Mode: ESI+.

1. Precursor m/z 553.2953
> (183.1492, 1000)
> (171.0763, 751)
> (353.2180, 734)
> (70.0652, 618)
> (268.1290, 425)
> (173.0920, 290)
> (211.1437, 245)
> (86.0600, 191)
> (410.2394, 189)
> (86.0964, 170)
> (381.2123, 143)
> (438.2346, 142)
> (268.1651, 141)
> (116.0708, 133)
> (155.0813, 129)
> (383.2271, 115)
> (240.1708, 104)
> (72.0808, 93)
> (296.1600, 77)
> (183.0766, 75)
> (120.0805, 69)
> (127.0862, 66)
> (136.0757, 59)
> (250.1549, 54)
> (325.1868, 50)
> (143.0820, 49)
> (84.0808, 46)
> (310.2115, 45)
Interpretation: Ion C25H41N6O8+, likely [M+H]+ of C25H40N6O8; structure open. Estimated probability 0.91. Observed at 173 s.
Peak formulas, by exact mass: 70.0652 C4H8N+; 72.0808 C4H10N+; 84.0808 C5H10N+; 86.0600 C4H8NO+; 86.0964 C5H12N+; 116.0708 C5H10NO2+; 120.0805 C8H10N+; 127.0862 C6H11N2O+; 136.0757 C8H10NO+; 143.0820 C6H11N2O2+; 155.0813 C7H11N2O2+; 171.0763 C7H11N2O3+; 173.0920 C7H13N2O3+; 183.0766 C8H11N2O3+; 183.1492 C10H19N2O+; 211.1437 C11H19N2O2+; 240.1708 C12H22N3O2+; 250.1549 C13H20N3O2+; 268.1290 C12H18N3O4+; 268.1651 C13H22N3O3+; 296.1600 C14H22N3O4+; 310.2115 C16H28N3O3+; 381.2123 C18H29N4O5+; 410.2394 C19H32N5O5+; 438.2346 C20H32N5O6+

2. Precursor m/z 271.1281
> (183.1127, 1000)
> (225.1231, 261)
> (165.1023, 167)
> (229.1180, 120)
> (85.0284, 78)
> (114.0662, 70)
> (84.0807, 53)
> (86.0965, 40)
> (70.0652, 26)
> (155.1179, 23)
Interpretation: Ion C12H19N2O5+, likely [M+H]+ of C12H18N2O5; structure open. Likely class: Carboxylic acids and derivatives. Estimated probability 0.82. Observed at 162 s.
Peak formulas, by exact mass: 84.0807 C5H10N+; 85.0284 C4H5O2+; 165.1023 C9H13N2O+; 183.1127 C9H15N2O2+ loss of C3H4O3; 225.1231 C11H17N2O3+ loss of CH2O2; 229.1180 C10H17N2O4+ loss of C2H2O

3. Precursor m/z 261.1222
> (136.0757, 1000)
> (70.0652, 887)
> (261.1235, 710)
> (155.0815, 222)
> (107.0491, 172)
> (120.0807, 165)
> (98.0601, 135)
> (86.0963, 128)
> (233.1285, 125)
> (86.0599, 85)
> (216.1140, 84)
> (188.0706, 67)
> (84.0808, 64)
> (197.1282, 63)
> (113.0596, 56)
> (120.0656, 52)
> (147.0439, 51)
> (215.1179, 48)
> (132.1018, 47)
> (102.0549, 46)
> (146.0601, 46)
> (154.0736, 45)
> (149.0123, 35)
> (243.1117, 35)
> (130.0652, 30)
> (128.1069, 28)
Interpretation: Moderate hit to cyclo(tyrosyl-prolyl), O=C1C(Cc2ccc(O)cc2)N=C(O)C2CCCN12; C14H16N2O3 as [M+H]+. The formula is firmer than the structure. Class: Organic acids and derivatives > Carboxylic acids and derivatives. Observed at 172 s.
Peak formulas, by exact mass: 70.0652 C4H8N+; 98.0601 C5H8NO+; 107.0491 C7H7O+; 136.0757 C8H10NO+; 147.0439 C9H7O2+; 155.0815 C7H11N2O2+; 233.1285 C13H17N2O2+ loss of CO; 261.1235 precursor

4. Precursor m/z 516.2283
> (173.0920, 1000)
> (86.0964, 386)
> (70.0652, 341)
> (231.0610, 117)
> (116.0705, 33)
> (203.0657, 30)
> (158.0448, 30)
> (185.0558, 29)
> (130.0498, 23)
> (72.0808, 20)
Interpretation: The ion is C21H34N5O10+. Likely class: Polypeptides. Estimated probability 0.98. Observed at 170 s.
Peak formulas, by exact mass: 70.0652 C4H8N+; 86.0964 C5H12N+; 173.0920 C7H13N2O3+; 231.0610 C8H11N2O6+

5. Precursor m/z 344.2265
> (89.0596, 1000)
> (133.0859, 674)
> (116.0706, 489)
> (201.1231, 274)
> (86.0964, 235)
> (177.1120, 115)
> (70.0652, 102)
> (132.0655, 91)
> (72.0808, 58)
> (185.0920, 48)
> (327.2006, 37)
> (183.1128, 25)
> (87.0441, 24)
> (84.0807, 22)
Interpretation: The ion is C14H34NO8+. Likely class: Organooxygen compounds. Estimated probability 1.00. Observed at 174 s.
Peak formulas, by exact mass: 89.0596 C4H9O2+; 133.0859 C6H13O3+; 177.1120 C8H17O4+

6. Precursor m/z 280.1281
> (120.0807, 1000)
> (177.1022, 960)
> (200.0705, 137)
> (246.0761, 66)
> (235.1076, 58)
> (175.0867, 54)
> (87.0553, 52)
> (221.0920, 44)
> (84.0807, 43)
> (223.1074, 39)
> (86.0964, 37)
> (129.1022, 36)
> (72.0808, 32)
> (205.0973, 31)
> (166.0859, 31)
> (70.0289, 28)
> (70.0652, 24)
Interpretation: The ion is C13H18N3O4+. Likely class: Carboxylic acids and derivatives. Estimated probability 1.00. Observed at 154 s.
Peak formulas, by exact mass: 84.0807 C5H10N+; 87.0553 C3H7N2O+; 120.0807 C8H10N+; 175.0867 C10H11N2O+; 177.1022 C10H13N2O+; 200.0705 C12H10NO2+ loss of CH8N2O2; 221.0920 C11H13N2O3+ loss of C2H5NO; 235.1076 C12H15N2O3+ loss of CH3NO

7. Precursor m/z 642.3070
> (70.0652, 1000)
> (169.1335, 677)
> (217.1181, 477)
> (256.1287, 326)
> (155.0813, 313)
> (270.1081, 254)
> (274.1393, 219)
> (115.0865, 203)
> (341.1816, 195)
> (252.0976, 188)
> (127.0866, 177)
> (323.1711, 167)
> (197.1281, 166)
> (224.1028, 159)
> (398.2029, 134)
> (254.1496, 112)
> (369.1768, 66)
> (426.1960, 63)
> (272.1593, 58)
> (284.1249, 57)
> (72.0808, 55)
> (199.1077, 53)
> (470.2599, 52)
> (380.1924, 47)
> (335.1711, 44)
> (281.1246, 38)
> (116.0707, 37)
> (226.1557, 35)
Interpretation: Ion C27H44N7O11+, likely [M+H]+ of C27H43N7O11; structure open. Likely class: Polypeptides. Estimated probability 0.95. Observed at 155 s.
Possible structures for C27H43N7O11 [M+H]+ (probability): CC(C)C(NC(=O)C1CCCN1C(=O)CNC(=O)C(N)CC(=O)O)C(=O)NCC(=O)N1CCCC1C(=O)NC(C(=O)O)C(C)O (in silico) (0.17); none of these (0.83)
Peak formulas, by exact mass: 70.0652 C4H8N+; 72.0808 C4H10N+; 115.0865 C5H11N2O+; 127.0866 C6H11N2O+; 155.0813 C7H11N2O2+; 169.1335 C9H17N2O+; 197.1281 C10H17N2O2+; 199.1077 C9H15N2O3+; 217.1181 C9H17N2O4+; 224.1028 C10H14N3O3+; 252.0976 C11H14N3O4+; 254.1496 C12H20N3O3+; 256.1287 C11H18N3O4+; 270.1081 C11H16N3O5+; 274.1393 C11H20N3O5+; 426.1960 C17H32NO11+

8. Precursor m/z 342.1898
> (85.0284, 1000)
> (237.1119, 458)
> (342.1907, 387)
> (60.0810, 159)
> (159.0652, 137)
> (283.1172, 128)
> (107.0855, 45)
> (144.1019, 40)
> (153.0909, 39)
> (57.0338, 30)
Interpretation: Lipid: CAR 10:3;O2 (C17H27NO6, [M+H]+). The places of the oxygens and of any double bond are not determined. Observed at 182 s.
Peak formulas, by exact mass: 60.0810 C3H10N+; 85.0284 C4H5O2+; 107.0855 C8H11+; 159.0652 C7H11O4+; 237.1119 C13H17O4+; 283.1172 C14H19O6+ loss of C3H9N; 342.1907 precursor

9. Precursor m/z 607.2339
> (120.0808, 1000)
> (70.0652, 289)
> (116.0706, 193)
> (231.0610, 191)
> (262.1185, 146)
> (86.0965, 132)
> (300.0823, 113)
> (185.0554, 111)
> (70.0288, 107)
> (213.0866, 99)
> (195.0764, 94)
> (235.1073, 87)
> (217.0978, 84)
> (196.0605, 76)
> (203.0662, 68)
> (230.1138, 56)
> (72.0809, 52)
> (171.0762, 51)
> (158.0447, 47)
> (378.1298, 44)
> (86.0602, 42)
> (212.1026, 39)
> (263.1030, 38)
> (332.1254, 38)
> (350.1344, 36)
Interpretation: Ion C26H35N6O11+, likely [M+H]+ of C26H34N6O11; structure open. Likely class: Polypeptides. Estimated probability 0.99. Observed at 180 s.
Peak formulas, by exact mass: 70.0288 C3H4NO+; 70.0652 C4H8N+; 72.0809 C4H10N+; 86.0602 C4H8NO+; 86.0965 C5H12N+; 116.0706 C5H10NO2+; 120.0808 C8H10N+; 158.0447 C6H8NO4+; 171.0762 C7H11N2O3+; 185.0554 C7H9N2O4+; 195.0764 C9H11N2O3+; 196.0605 C9H10NO4+; 203.0662 C7H11N2O5+; 213.0866 C9H13N2O4+; 217.0978 C12H13N2O2+; 230.1138 C9H16N3O4+; 231.0610 C8H11N2O6+; 235.1073 C12H15N2O3+; 262.1185 C13H16N3O3+; 300.0823 C11H14N3O7+; 378.1298 C17H20N3O7+

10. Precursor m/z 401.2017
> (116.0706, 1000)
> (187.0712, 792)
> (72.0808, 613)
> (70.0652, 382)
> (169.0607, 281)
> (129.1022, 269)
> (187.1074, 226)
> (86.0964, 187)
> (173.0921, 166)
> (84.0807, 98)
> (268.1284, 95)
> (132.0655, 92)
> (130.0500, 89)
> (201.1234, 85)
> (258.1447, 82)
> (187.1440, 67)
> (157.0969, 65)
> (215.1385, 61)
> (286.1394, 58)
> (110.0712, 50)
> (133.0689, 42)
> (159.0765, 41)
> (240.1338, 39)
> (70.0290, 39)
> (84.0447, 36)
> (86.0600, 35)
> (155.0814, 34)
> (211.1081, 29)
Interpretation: Ion C17H29N4O7+, likely [M+H]+ of C17H28N4O7; structure open. Estimated probability 0.92. Observed at 160 s.
Possible structures for C17H28N4O7 [M+H]+ (probability): CC(C)C(NC(=O)CNC(=O)C(N)CCC(=O)O)C(=O)N1CCCC1C(=O)O (in silico) (0.16); none of these (0.84)
Peak formulas, by exact mass: 70.0652 C4H8N+; 72.0808 C4H10N+; 84.0807 C5H10N+; 86.0964 C5H12N+; 110.0712 C5H8N3+; 116.0706 C5H10NO2+; 129.1022 C6H13N2O+; 130.0500 C5H8NO3+; 132.0655 C5H10NO3+; 157.0969 C7H13N2O2+; 159.0765 C6H11N2O3+; 169.0607 C7H9N2O3+; 173.0921 C7H13N2O3+; 187.0712 C7H11N2O4+; 187.1074 C8H15N2O3+; 187.1440 C9H19N2O2+; 201.1234 C9H17N2O3+; 215.1385 C10H19N2O3+; 258.1447 C11H20N3O4+; 268.1284 C12H18N3O4+; 286.1394 C12H20N3O5+

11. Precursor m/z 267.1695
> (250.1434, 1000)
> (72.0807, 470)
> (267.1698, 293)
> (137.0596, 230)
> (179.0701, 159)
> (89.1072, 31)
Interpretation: The ion is C14H23N2O3+. Likely class: Phenols. Possibly formed in the source. Estimated probability 1.00. Observed at 153 s.
Peak formulas, by exact mass: 72.0807 C4H10N+; 137.0596 C8H9O2+; 179.0701 C10H11O3+ loss of C4H12N2; 250.1434 C14H20NO3+ loss of NH3; 267.1698 precursor

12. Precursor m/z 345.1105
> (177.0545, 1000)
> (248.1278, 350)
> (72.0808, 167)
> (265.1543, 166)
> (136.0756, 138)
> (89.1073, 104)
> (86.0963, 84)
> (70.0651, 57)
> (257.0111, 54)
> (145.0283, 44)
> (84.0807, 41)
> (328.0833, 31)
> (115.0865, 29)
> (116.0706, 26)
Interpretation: Ion C14H21N2O6S+, likely [M+H]+ of C14H20N2O6S; structure open. Estimated probability 0.98. Observed at 152 s.
Possible structures for C14H20N2O6S [M+H]+ (probability): COc1cc(C=CC(O)=NCCCCN)ccc1OS(=O)(=O)O (0.45); none of these (0.55)
Peak formulas, by exact mass: 70.0651 C4H8N+; 72.0808 C4H10N+; 84.0807 C5H10N+; 86.0963 C5H12N+; 89.1073 C4H13N2+; 136.0756 C8H10NO+; 145.0283 C9H5O2+; 177.0545 C10H9O3+; 248.1278 C14H18NO3+ loss of H3NO3S; 257.0111 C10H9O6S+ loss of C4H12N2; 265.1543 C14H21N2O3+ loss of SO3

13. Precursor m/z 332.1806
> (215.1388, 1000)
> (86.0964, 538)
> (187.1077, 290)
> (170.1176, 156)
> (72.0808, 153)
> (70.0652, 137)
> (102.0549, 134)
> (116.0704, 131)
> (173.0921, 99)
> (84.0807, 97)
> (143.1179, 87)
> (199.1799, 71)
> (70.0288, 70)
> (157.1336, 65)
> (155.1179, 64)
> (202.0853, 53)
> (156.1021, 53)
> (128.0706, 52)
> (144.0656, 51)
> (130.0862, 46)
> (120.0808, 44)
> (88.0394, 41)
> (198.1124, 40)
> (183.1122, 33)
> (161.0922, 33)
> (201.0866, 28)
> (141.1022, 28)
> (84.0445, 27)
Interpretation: Ion C14H26N3O6+, likely [M+H]+ of C14H25N3O6; structure open. Estimated probability 0.91. Observed at 162 s.
Peak formulas, by exact mass: 70.0288 C3H4NO+; 70.0652 C4H8N+; 72.0808 C4H10N+; 84.0807 C5H10N+; 86.0964 C5H12N+; 88.0394 C3H6NO2+; 102.0549 C4H8NO2+; 116.0704 C5H10NO2+; 120.0808 C8H10N+; 128.0706 C6H10NO2+; 130.0862 C6H12NO2+; 143.1179 C7H15N2O+; 144.0656 C6H10NO3+; 155.1179 C8H15N2O+; 156.1021 C8H14NO2+; 157.1336 C8H17N2O+; 170.1176 C9H16NO2+; 173.0921 C7H13N2O3+; 187.1077 C8H15N2O3+; 198.1124 C10H16NO3+; 199.1799 C11H23N2O+; 202.0853 C12H12NO2+; 215.1388 C10H19N2O3+

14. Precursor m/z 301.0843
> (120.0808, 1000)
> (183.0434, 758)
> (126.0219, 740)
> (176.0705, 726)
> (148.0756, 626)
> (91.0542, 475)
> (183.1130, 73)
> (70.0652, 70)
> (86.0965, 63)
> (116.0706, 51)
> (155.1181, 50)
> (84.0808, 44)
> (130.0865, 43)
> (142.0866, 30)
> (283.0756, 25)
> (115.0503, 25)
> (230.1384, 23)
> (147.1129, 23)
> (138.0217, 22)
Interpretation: Ion C12H17N2O5S+, likely [M+H]+ of C12H16N2O5S; structure open. Likely class: Carboxylic acids and derivatives. Estimated probability 1.00. Observed at 168 s.
Possible structures for C12H16N2O5S [M+H]+ (probability): O=C(CNC(=O)Cc1ccccc1)NCCS(=O)(=O)O (in silico) (0.21); none of these (0.79)
Peak formulas, by exact mass: 70.0652 C4H8N+; 84.0808 C5H10N+; 86.0965 C5H12N+; 91.0542 C7H7+; 116.0706 C5H10NO2+; 120.0808 C8H10N+; 126.0219 C2H8NO3S+; 130.0865 C6H12NO2+; 148.0756 C9H10NO+; 155.1181 C8H15N2O+; 176.0705 C10H10NO2+; 183.0434 C4H11N2O4S+; 183.1130 C9H15N2O2+

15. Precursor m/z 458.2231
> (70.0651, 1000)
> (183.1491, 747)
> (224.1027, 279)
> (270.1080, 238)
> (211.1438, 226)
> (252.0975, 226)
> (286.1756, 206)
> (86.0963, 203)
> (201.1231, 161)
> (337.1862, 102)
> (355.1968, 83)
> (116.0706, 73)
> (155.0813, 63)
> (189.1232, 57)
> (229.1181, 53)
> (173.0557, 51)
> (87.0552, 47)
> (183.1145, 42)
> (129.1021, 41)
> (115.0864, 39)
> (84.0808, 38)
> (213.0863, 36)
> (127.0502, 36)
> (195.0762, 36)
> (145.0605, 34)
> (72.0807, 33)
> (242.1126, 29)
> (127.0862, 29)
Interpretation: Ion C19H32N5O8+, likely [M+H]+ of C19H31N5O8; structure open. Likely class: Polypeptides. Estimated probability 0.97. Observed at 159 s.
Peak formulas, by exact mass: 70.0651 C4H8N+; 86.0963 C5H12N+; 87.0552 C3H7N2O+; 116.0706 C5H10NO2+; 129.1021 C6H13N2O+; 155.0813 C7H11N2O2+; 173.0557 C6H9N2O4+; 183.1491 C10H19N2O+; 189.1232 C8H17N2O3+; 201.1231 C9H17N2O3+; 211.1438 C11H19N2O2+; 224.1027 C10H14N3O3+; 229.1181 C10H17N2O4+; 252.0975 C11H14N3O4+; 270.1080 C11H16N3O5+; 286.1756 C13H24N3O4+; 355.1968 C16H27N4O5+

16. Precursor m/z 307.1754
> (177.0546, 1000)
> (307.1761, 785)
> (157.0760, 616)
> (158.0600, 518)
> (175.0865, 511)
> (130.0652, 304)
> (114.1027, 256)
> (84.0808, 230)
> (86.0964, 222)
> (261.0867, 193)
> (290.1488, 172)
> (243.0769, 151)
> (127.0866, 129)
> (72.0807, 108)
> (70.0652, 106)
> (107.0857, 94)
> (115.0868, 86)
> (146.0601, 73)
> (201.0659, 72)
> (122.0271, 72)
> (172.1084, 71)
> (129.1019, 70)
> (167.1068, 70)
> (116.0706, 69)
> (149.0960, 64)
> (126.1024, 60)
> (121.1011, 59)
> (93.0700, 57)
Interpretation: Tentative composition C15H23N4O3+. Estimated probability 0.54. Observed at 178 s.
Peak formulas, by exact mass: 70.0652 C4H8N+; 72.0807 C4H10N+; 84.0808 C5H10N+; 86.0964 C5H12N+; 93.0700 C7H9+; 107.0857 C8H11+; 114.1027 C5H12N3+; 115.0868 C5H11N2O+; 116.0706 C5H10NO2+; 121.1011 C9H13+; 126.1024 C6H12N3+; 127.0866 C6H11N2O+; 129.1019 C6H13N2O+; 130.0652 C9H8N+; 146.0601 C9H8NO+; 149.0960 C10H13O+; 157.0760 C10H9N2+; 158.0600 C10H8NO+; 167.1068 C10H15O2+; 172.1084 C7H14N3O2+; 175.0865 C10H11N2O+; 177.0546 C10H9O3+; 290.1488 C15H20N3O3+ loss of NH3; 307.1761 precursor

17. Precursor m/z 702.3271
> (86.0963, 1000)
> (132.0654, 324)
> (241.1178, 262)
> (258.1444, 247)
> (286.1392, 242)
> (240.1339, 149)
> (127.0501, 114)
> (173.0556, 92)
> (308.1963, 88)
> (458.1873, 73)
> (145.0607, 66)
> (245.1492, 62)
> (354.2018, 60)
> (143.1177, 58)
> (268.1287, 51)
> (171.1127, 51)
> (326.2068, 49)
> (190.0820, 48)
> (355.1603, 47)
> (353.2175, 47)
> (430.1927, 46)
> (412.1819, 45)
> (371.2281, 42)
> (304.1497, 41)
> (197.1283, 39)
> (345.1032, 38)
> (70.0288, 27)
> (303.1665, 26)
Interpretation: Ion C29H48N7O13+, likely [M+H]+ of C29H47N7O13; structure open. Likely class: Carboxylic acids and derivatives. Estimated probability 0.96. Observed at 183 s.
Peak formulas, by exact mass: 86.0963 C5H12N+; 127.0501 C5H7N2O2+; 132.0654 C5H10NO3+; 143.1177 C7H15N2O+; 145.0607 C5H9N2O3+; 171.1127 C8H15N2O2+; 173.0556 C6H9N2O4+; 190.0820 C6H12N3O4+; 240.1339 C11H18N3O3+; 241.1178 C11H17N2O4+; 245.1492 C11H21N2O4+; 258.1444 C11H20N3O4+; 268.1287 C12H18N3O4+; 286.1392 C12H20N3O5+; 304.1497 C12H22N3O6+; 308.1963 C16H26N3O3+; 326.2068 C16H28N3O4+; 354.2018 C17H28N3O5+

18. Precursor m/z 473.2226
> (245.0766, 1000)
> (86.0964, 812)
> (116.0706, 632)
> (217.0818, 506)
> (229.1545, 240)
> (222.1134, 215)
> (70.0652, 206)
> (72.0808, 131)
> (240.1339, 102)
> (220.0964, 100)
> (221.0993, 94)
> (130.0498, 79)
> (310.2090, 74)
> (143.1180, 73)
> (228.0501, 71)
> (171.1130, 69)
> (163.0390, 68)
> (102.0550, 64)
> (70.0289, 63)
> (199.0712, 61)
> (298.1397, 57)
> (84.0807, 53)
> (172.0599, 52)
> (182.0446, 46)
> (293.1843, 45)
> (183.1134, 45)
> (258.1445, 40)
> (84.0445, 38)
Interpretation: Ion C20H33N4O9+, likely [M+H]+ of C20H32N4O9; structure open. Likely class: Polypeptides. Estimated probability 0.98. Observed at 179 s.
Peak formulas, by exact mass: 70.0289 C3H4NO+; 70.0652 C4H8N+; 72.0808 C4H10N+; 84.0807 C5H10N+; 86.0964 C5H12N+; 102.0550 C4H8NO2+; 116.0706 C5H10NO2+; 130.0498 C5H8NO3+; 143.1180 C7H15N2O+; 163.0390 C9H7O3+; 171.1130 C8H15N2O2+; 172.0599 C7H10NO4+; 182.0446 C8H8NO4+; 183.1134 C9H15N2O2+; 199.0712 C8H11N2O4+; 217.0818 C8H13N2O5+; 220.0964 C12H14NO3+; 228.0501 C9H10NO6+; 229.1545 C11H21N2O3+; 240.1339 C11H18N3O3+; 245.0766 C9H13N2O6+; 298.1397 C13H20N3O5+

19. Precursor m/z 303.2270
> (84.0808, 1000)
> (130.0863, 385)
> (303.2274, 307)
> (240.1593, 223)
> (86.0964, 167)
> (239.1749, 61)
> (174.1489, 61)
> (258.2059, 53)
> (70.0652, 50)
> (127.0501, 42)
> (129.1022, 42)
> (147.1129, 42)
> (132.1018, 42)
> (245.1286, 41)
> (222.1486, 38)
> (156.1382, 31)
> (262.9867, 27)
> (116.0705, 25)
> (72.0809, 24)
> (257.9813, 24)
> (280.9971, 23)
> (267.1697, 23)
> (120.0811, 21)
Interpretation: Level 3: related to the [M+H]+ ion of Lys-C8:0, CCCCCCCC(=O)NC(CCCCN)C(=O)O, with +CH2O (+30.0106 Da). Likely C15H30N2O4, observed as [M+H]+. The link is tentative. Observed at 161 s.
Peak formulas, by exact mass: 70.0652 C4H8N+; 72.0809 C4H10N+; 84.0808 C5H10N+; 86.0964 C5H12N+; 116.0705 C5H10NO2+; 129.1022 C6H13N2O+; 130.0863 C6H12NO2+; 147.1129 C6H15N2O2+; 156.1382 C9H18NO+; 174.1489 C9H20NO2+; 222.1486 C13H20NO2+ loss of C2H11NO2; 258.2059 C14H28NO3+ loss of CH3NO; 303.2274 precursor

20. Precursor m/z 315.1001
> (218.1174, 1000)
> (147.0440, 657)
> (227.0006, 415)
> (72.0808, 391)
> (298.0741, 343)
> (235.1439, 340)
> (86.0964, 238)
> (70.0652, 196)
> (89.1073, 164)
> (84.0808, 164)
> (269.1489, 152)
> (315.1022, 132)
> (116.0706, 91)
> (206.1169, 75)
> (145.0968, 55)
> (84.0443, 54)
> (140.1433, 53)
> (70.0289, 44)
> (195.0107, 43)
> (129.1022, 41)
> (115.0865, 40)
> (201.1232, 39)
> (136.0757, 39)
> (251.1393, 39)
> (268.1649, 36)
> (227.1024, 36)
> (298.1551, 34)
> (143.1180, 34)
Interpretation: Ion C13H19N2O5S+, likely [M+H]+ of C13H18N2O5S; structure open. Estimated probability 0.95. Observed at 151 s.
Possible structures for C13H18N2O5S [M+H]+ (probability): NCCCCNC(=O)C=Cc1ccc(OS(=O)(=O)O)cc1 (in silico) (0.21); none of these (0.79)
Peak formulas, by exact mass: 70.0289 C3H4NO+; 70.0652 C4H8N+; 72.0808 C4H10N+; 84.0443 C4H6NO+; 84.0808 C5H10N+; 86.0964 C5H12N+; 89.1073 C4H13N2+; 115.0865 C5H11N2O+; 116.0706 C5H10NO2+; 129.1022 C6H13N2O+; 145.0968 C6H13N2O2+; 147.0440 C9H7O2+; 195.0107 C9H7O3S+; 206.1169 C12H16NO2+; 218.1174 C13H16NO2+ loss of H3NO3S; 227.0006 C9H7O5S+ loss of C4H12N2; 235.1439 C13H19N2O2+ loss of SO3; 298.0741 C13H16NO5S+ loss of NH3; 315.1022 precursor

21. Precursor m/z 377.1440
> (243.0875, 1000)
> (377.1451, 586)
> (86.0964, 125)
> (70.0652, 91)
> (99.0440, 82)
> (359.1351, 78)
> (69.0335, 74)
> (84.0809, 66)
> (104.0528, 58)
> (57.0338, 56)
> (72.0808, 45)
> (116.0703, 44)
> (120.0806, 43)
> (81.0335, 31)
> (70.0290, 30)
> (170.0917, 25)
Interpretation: Formula C17H20N4O6, ion [M+H]+. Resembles Riboflavin (Cc1cc2nc3c(=O)[nH]c(=O)nc-3n(CC(O)C(O)C(O)CO)c2cc1C) but not peak for peak; possibly an isomer. Class: Organoheterocyclic compounds > Pteridines and derivatives. Observed at 183 s.
Peak formulas, by exact mass: 57.0338 C3H5O+; 69.0335 C4H5O+; 81.0335 C5H5O+; 99.0440 C5H7O2+; 243.0875 C12H11N4O2+; 359.1351 C17H19N4O5+ loss of H2O; 377.1451 precursor

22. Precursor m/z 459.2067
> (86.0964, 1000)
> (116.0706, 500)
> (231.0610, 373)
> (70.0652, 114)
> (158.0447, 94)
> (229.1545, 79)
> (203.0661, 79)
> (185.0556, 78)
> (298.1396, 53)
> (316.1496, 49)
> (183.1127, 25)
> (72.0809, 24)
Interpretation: Ion C19H31N4O9+, likely [M+H]+ of C19H30N4O9; structure open. Likely class: Polypeptides. Estimated probability 0.99. Observed at 174 s.
Possible structures for C19H30N4O9 [M+H]+ (probability): CC(C)CC(NC(=O)C(CC(=O)O)NC(=O)C(N)CC(=O)O)C(=O)N1CCCC1C(=O)O (in silico) (0.05); CCC(C)C(NC(=O)C(CC(=O)O)NC(=O)C(N)CC(=O)O)C(=O)N1CCCC1C(=O)O (in silico) (0.05); none of these (0.90)
Peak formulas, by exact mass: 70.0652 C4H8N+; 86.0964 C5H12N+; 116.0706 C5H10NO2+; 158.0447 C6H8NO4+; 185.0556 C7H9N2O4+; 203.0661 C7H11N2O5+; 229.1545 C11H21N2O3+; 231.0610 C8H11N2O6+; 298.1396 C13H20N3O5+; 316.1496 C13H22N3O6+

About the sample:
Organism: Ursus arctos
Instrument: Q Exactive
Preparation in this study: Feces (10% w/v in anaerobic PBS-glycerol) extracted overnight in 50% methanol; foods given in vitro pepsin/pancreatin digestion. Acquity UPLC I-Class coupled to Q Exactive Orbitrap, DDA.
Method: LC-MS/MS, Q Exactive, DDA
Material: feces
Extract: 50% methanol
Dataset: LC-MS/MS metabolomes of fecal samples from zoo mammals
